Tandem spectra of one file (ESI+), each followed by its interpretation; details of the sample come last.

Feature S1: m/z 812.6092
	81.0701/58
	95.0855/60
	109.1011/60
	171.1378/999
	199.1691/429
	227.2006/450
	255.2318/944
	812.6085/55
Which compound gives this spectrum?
Main product ions: 255.2318 C16H31O2+, 227.2006 C14H27O2+, 171.1378 C10H19O2+. Likely formula C42H82O13 ([M+NH4]+, ion C42H86NO13+). Estimated probability 0.96. tR 729 s.
Chance of each structure for C42H82O13 [M+NH4]+: CCCCCCCCCCCC(=O)OCCOCCOCCOCCOCCOCCOCCOCCOCCOCCOC(=O)CCCCCCCCC 32% | CCCCCCCCCCCCCC(=O)OCCOCCOCCOCCOCCOCCOCCOCCOCCOCCOC(=O)CCCCCCC (in silico) 9% | other 59%

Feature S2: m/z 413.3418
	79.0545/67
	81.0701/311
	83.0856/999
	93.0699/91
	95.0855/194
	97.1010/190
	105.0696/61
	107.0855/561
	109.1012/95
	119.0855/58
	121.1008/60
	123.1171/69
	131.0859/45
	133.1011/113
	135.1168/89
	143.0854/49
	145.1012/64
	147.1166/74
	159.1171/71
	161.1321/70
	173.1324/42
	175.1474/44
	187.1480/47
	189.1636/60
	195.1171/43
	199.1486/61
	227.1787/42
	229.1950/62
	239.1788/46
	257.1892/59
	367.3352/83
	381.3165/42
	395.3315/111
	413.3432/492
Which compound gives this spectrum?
Peaks explained: 395.3315 C28H43O+, 107.0855 C8H11+, 97.1010 C7H13+, 95.0855 C7H11+, 83.0856 C6H11+, 81.0701 C6H9+. Best ion formula, uncertain: C28H45O2+. Estimated probability 0.76. tR 736 s.

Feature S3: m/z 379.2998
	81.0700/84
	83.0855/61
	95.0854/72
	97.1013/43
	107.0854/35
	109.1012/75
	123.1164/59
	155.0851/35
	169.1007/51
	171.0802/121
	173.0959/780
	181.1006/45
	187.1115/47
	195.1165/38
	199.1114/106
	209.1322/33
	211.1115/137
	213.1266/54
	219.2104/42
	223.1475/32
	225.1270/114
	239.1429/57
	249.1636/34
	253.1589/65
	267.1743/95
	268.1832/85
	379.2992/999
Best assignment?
Main product ions: 211.1115 C15H15O+, 173.0959 C12H13O+, 171.0802 C12H11O+. Composition C27H39O+; not identified further. Likely class: Steroids and steroid derivatives. Estimated probability 0.99. tR 779 s.

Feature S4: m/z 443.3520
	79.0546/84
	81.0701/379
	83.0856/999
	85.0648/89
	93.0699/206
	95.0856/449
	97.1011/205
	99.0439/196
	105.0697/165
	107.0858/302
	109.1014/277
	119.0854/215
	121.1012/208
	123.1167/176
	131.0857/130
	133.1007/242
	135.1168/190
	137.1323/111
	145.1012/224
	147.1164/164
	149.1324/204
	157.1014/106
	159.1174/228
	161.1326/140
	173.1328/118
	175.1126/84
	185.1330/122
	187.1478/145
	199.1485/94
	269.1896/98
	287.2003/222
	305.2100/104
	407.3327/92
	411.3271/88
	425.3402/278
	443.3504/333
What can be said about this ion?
Fragments: 425.3402 C29H45O2+, 109.1014 C8H13+, 107.0858 C8H11+, 95.0856 C7H11+, 83.0856 C6H11+, 81.0701 C6H9+. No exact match. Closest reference: cholestan-6-oxo-3,5-diol (LMST01010126), CC(C)CCCC(C)C1CCC2C3CC(=O)C4(O)CC(O)CCC4(C)C3CCC12C ([M+H-H2O]+ 401.3414), shifted by +42.0106 (+C2H2O). Ion formula C29H47O3+. The scaffold is a hypothesis. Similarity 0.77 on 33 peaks. tR 726 s.

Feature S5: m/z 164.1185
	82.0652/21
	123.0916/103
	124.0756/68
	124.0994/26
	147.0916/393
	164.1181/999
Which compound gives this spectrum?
Fragment formulas: 147.0916 C9H11N2+, 82.0652 C5H8N+. Likely formula C9H13N3 ([M+H]+, ion C9H14N3+). Estimated probability 0.76. tR 785 s.

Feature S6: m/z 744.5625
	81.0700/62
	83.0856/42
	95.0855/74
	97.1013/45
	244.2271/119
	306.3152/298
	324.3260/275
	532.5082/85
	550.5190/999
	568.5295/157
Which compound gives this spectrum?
Peaks explained: 550.5190 C35H68NO3+, 306.3152 C21H40N+. Likely formula C41H77NO10 ([M+H]+, ion C41H78NO10+). Likely class: Sphingolipids. Estimated probability 0.94. tR 762 s.
Chance of each structure for C41H77NO10 [M+H]+: CCCCCCCCCCCCC(O)C(=O)NC(COC1OC(C(=O)O)C(O)C(O)C1O)C(O)CCCCCCCCCC1CC1CCCCCC 50% | other 50%

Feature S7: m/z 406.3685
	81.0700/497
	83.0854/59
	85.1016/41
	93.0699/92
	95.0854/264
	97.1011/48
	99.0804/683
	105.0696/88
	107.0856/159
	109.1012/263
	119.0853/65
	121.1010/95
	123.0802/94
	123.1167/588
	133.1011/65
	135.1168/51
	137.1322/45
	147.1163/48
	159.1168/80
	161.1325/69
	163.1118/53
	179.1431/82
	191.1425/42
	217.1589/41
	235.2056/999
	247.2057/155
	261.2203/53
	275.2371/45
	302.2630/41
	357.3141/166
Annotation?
Peaks explained: 235.2056 C16H27O+, 123.1167 C9H15+, 99.0804 C6H11O+, 81.0700 C6H9+. Best ion formula, uncertain: C26H48NO2+. Estimated probability 0.81. tR 743 s.

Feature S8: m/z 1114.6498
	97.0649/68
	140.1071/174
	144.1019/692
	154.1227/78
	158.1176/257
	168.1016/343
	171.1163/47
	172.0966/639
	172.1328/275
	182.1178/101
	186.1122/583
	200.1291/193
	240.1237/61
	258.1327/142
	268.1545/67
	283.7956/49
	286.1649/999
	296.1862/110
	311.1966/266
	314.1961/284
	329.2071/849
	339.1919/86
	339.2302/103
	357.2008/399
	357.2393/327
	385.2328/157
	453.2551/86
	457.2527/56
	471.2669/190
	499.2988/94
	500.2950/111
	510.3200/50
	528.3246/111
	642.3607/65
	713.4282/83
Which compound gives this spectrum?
Assigned ions: 329.2071 C16H29N2O5+, 286.1649 C14H24NO5+, 186.1122 C9H16NO3+, 172.0966 C8H14NO3+, 168.1016 C9H14NO2+, 144.1019 C7H14NO2+. Likely formula C53H88N6O18 ([M+NH4]+, ion C53H92N7O18+). Likely class: Peptidomimetics. Estimated probability 0.99. tR 780 s.

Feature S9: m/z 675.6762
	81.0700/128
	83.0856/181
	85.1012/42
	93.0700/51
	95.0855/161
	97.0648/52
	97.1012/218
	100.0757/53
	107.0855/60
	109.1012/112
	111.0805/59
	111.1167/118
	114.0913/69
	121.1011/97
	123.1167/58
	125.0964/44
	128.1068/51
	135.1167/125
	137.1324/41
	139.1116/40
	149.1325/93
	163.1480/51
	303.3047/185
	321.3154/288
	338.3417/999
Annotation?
Fragments: 338.3417 C22H44NO+, 321.3154 C22H41O+. Composition C44H87N2O2+; not identified further. Likely class: Fatty Acyls. Estimated probability 0.99. tR 750 s.

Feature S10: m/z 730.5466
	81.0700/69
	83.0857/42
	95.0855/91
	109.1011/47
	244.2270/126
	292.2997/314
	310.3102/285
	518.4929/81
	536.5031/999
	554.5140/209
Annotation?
Assigned ions: 554.5140 C34H68NO4+, 536.5031 C34H66NO3+, 310.3102 C20H40NO+, 292.2997 C20H38N+, 244.2270 C14H30NO2+, 95.0855 C7H11+. Likely formula C40H75NO10 ([M+H]+, ion C40H76NO10+). Likely class: Sphingolipids. Estimated probability 0.98. tR 729 s.
Chance of each structure for C40H75NO10 [M+H]+: CCCCCCC=CCCCCCCCCCC(O)C(COC1OC(C(=O)O)C(O)C(O)C1O)NC(=O)C(O)CCCCCCCCCCCC 45% | other 55%

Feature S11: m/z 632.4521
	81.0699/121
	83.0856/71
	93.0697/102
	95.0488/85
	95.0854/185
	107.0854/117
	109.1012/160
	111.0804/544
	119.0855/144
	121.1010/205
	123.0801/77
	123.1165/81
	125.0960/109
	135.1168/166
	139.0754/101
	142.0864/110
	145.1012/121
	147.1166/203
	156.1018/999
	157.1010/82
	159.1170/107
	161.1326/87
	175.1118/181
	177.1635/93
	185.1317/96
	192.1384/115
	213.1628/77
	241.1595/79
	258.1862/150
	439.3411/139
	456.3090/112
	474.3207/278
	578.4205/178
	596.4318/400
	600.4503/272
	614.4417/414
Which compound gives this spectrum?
Main product ions: 614.4417 C37H60NO6+, 156.1018 C8H14NO2+, 111.0804 C7H11O+. Best ion formula, uncertain: C37H62NO7+. Estimated probability 0.81. tR 732 s.

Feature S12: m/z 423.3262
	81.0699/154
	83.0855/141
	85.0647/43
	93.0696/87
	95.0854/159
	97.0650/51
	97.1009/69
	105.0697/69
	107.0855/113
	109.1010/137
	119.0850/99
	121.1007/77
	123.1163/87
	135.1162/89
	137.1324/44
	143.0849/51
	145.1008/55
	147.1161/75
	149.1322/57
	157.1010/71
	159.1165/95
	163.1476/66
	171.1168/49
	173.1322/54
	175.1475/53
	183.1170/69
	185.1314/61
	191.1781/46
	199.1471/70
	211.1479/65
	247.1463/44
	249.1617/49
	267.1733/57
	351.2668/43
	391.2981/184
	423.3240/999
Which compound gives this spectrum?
Main product ions: 391.2981 C28H39O+, 95.0854 C7H11+, 81.0699 C6H9+. Likely formula C29H46O4 ([M+H-2H2O]+, ion C29H43O2+). Likely class: Steroids and steroid derivatives. Estimated probability 0.78. tR 742 s.

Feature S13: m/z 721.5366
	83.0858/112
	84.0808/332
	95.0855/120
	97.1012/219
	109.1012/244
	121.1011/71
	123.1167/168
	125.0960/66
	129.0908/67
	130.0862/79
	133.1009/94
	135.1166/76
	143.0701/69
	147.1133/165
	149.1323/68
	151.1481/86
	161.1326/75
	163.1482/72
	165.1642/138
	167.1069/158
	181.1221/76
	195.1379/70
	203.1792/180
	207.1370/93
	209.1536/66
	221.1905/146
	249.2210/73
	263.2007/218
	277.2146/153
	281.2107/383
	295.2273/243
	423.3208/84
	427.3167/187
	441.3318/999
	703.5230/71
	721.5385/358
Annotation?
Main product ions: 441.3318 C24H45N2O5+, 281.2107 C17H29O3+, 84.0808 C5H10N+. Formula only (level 4): C41H72N2O8, [M+H]+. tR 744 s.

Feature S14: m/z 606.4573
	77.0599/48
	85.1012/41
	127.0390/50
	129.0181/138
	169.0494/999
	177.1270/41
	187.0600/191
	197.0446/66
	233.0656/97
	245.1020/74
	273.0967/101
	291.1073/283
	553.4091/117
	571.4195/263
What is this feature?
Fragment formulas: 571.4195 C32H59O8+, 291.1073 C12H19O8+, 187.0600 C8H11O5+, 169.0494 C8H9O4+. Likely formula C32H60O9 ([M+NH4]+, ion C32H64NO9+). Estimated probability 0.96. tR 723 s.

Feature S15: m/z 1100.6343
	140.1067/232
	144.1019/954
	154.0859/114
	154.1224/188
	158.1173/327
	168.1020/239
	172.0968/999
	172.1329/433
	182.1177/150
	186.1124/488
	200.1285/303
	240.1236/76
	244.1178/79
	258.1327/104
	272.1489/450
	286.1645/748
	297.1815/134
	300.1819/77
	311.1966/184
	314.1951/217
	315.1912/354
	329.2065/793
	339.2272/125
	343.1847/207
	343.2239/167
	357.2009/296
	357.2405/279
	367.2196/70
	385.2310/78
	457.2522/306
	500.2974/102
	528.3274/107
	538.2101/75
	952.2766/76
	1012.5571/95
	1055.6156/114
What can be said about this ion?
Fragment formulas: 172.0968 C8H14NO3+, 144.1019 C7H14NO2+. Likely formula C52H86N6O18 ([M+NH4]+, ion C52H90N7O18+). Likely class: Peptidomimetics. Estimated probability 0.96. tR 734 s.

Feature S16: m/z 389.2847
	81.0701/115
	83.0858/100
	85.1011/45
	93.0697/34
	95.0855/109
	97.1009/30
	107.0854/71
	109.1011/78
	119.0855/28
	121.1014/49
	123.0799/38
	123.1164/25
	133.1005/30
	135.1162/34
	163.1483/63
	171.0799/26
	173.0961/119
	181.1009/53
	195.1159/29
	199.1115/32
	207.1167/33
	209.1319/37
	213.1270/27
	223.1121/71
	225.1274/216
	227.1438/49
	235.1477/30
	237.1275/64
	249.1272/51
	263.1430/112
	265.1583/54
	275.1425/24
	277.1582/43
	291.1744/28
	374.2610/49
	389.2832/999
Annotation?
Peaks explained: 225.1274 C16H17O+, 173.0961 C12H13O+. Precursor ion composition C28H37O+; no structure assigned. tR 737 s.

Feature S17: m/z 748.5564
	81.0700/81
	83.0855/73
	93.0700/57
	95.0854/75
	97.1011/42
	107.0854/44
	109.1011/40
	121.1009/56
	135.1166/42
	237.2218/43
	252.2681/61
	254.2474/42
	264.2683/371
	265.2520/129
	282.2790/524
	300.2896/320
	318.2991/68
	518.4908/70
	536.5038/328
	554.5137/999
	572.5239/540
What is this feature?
Peaks explained: 572.5239 C34H70NO5+, 554.5137 C34H68NO4+, 282.2790 C18H36NO+. Likely formula C40H77NO11 ([M+H]+, ion C40H78NO11+). Likely class: Sphingolipids. Estimated probability 0.96. tR 726 s.
Chance of each structure for C40H77NO11 [M+H]+: CCCCCCCCCCCCCCC(O)C(=O)NC(COC1OC(C(=O)O)C(O)C(O)C1O)C(O)C(O)CCCCCCCCCCCCCC (in silico) 15% | CCCCCCCCCCCCCCC(O)C(=O)NC(COC1OC(C(=O)O)C(O)C(O)C1O)C(O)C(O)CCCCCCCCCCCC(C)C (in silico) 4% | other 81%

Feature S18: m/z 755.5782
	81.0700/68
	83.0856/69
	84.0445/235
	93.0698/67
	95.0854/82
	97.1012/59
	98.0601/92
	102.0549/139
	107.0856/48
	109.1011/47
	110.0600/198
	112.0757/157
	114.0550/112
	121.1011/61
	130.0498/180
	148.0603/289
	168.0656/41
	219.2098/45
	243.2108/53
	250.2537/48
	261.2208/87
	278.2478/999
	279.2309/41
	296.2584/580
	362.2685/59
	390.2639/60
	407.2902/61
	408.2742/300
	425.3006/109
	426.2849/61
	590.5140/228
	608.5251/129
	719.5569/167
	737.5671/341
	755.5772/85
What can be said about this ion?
Best formula C42H78N2O9 as [M+H]+; not identified further. tR 754 s.

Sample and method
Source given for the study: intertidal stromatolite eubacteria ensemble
Mass spectrometer: Q Exactive
Study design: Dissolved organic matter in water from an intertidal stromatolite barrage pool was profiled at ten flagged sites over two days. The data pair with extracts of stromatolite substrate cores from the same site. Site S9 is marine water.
This injection: material: pool water (dissolved organic matter); method: C18 reverse phase, positive ESI, Q Exactive; site: S7; setting: stromatolite barrage pool; extract: methanol (100%)
Dataset: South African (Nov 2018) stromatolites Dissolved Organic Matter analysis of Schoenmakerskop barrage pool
